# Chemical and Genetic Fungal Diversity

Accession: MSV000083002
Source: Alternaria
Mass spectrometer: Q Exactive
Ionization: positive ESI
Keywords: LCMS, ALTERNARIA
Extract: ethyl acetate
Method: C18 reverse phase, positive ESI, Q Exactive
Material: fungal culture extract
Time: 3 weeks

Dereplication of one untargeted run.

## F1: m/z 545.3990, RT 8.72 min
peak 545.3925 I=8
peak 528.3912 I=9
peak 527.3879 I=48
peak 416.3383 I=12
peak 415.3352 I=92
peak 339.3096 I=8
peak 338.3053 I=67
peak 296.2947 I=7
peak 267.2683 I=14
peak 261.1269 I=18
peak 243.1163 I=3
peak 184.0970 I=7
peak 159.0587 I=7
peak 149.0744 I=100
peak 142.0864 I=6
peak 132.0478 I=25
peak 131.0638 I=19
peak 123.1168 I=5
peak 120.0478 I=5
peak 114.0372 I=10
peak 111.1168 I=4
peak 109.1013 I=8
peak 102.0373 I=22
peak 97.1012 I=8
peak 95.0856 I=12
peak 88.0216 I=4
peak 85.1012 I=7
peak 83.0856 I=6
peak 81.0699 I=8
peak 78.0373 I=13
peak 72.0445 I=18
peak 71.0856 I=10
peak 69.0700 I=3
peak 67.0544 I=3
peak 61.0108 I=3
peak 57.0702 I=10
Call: C29H57N2O5S+; most likely C29H56N2O5S as [M+H]+. No structure assigned. Likely class: Fatty Acyls. (p = 0.96).
Annotated peaks: m/z 57.0702 C4H9+; m/z 71.0856 C5H11+; m/z 72.0445 C3H6NO+; m/z 78.0373 C2H8NS+; m/z 81.0699 C6H9+; m/z 83.0856 C6H11+; m/z 85.1012 C6H13+; m/z 88.0216 C3H6NS+; m/z 95.0856 C7H11+; m/z 97.1012 C7H13+; m/z 102.0373 C4H8NS+; m/z 109.1013 C8H13+; m/z 111.1168 C8H15+; m/z 114.0372 C5H8NS+; m/z 120.0478 C4H10NOS+; m/z 123.1168 C9H15+; m/z 131.0638 C5H11N2S+; m/z 132.0478 C5H10NOS+; m/z 142.0864 C7H12NO2+; m/z 149.0744 C5H13N2OS+; m/z 159.0587 C6H11N2OS+; m/z 184.0970 C9H14NO3+; m/z 267.2683 C18H35O+; m/z 296.2947 C19H38NO+; m/z 338.3053 C21H40NO2+; m/z 415.3352 C23H47N2O2S+; m/z 527.3879 C29H55N2O4S+ (H2O lost); m/z 545.3925 precursor
Candidates for C29H56N2O5S [M+H]+, with the chance of each: CCCCCCCCCCCCCCCCCC(=O)SCCNC(=O)CCNC(=O)C(O)C(C)(C)CO (in silico) 21%; other 79%

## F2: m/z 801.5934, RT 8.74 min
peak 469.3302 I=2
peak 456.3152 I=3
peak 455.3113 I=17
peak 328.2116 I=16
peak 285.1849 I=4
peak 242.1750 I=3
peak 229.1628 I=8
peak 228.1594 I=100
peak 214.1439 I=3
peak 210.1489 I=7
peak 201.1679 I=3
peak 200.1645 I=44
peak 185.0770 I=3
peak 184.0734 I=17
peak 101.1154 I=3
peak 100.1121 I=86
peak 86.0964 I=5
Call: Unassigned.

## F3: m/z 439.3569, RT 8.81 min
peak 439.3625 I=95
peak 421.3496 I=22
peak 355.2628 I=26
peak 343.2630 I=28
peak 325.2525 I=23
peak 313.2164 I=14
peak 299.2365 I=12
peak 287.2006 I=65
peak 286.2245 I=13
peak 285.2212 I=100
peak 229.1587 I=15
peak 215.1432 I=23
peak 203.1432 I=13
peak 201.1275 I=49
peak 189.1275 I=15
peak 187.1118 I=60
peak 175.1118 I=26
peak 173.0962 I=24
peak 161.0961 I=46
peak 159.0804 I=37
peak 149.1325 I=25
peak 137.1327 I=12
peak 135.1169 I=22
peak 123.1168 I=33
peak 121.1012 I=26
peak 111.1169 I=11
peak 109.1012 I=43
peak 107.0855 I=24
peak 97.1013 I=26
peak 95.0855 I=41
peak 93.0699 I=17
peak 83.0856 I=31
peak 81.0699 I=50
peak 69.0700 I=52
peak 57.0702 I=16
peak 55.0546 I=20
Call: No annotation.

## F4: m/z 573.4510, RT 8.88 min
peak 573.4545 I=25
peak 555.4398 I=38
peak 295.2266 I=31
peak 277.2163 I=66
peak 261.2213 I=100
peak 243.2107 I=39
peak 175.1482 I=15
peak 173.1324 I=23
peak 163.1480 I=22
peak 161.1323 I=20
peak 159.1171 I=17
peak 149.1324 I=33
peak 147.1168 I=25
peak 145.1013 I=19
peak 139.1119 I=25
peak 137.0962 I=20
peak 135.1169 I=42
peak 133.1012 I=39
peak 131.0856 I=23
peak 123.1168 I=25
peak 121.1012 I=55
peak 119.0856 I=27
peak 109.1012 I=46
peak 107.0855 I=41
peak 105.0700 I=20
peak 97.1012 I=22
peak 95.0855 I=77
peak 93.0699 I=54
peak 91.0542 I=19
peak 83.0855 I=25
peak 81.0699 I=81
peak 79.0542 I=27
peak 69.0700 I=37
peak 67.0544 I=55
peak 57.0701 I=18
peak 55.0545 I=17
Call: Level 3: related to the [M+H]+ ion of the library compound, CC(=O)OC(C)(C)C1CCC(C)(C2CCC3(C)C2CCC2C4(C)CCC(O)C(C)(C)C4CCC23C)O1, with +C4H6O (+70.0419 Da). Likely C36H60O5, observed as [M+H]+. The scaffold is a hypothesis.
Annotated peaks: m/z 55.0545 C4H7+; m/z 67.0544 C5H7+; m/z 69.0700 C5H9+; m/z 81.0699 C6H9+; m/z 83.0855 C6H11+; m/z 91.0542 C7H7+; m/z 93.0699 C7H9+; m/z 95.0855 C7H11+; m/z 97.1012 C7H13+; m/z 105.0700 C8H9+; m/z 107.0855 C8H11+; m/z 109.1012 C8H13+; m/z 119.0856 C9H11+; m/z 121.1012 C9H13+; m/z 123.1168 C9H15+; m/z 133.1012 C10H13+; m/z 135.1169 C10H15+; m/z 137.0962 C9H13O+; m/z 139.1119 C9H15O+; m/z 145.1013 C11H13+; m/z 147.1168 C11H15+; m/z 149.1324 C11H17+; m/z 159.1171 C12H15+; m/z 161.1323 C12H17+; m/z 163.1480 C12H19+; m/z 173.1324 C13H17+; m/z 175.1482 C13H19+; m/z 261.2213 C18H29O+; m/z 277.2163 C18H29O2+; m/z 295.2266 C18H31O3+; m/z 555.4398 C36H59O4+ (H2O lost); m/z 573.4545 precursor

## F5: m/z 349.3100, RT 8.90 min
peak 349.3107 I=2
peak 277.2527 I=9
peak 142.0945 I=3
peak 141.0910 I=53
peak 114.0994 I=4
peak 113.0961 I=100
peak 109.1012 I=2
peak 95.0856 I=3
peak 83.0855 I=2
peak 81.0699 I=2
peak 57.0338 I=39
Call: Tentative composition C23H41O2+. (p = 0.58).
Annotated peaks: m/z 57.0338 C3H5O+; m/z 113.0961 C7H13O+; m/z 141.0910 C8H13O2+; m/z 277.2527 C19H33O+ (C4H8O lost); m/z 349.3107 precursor
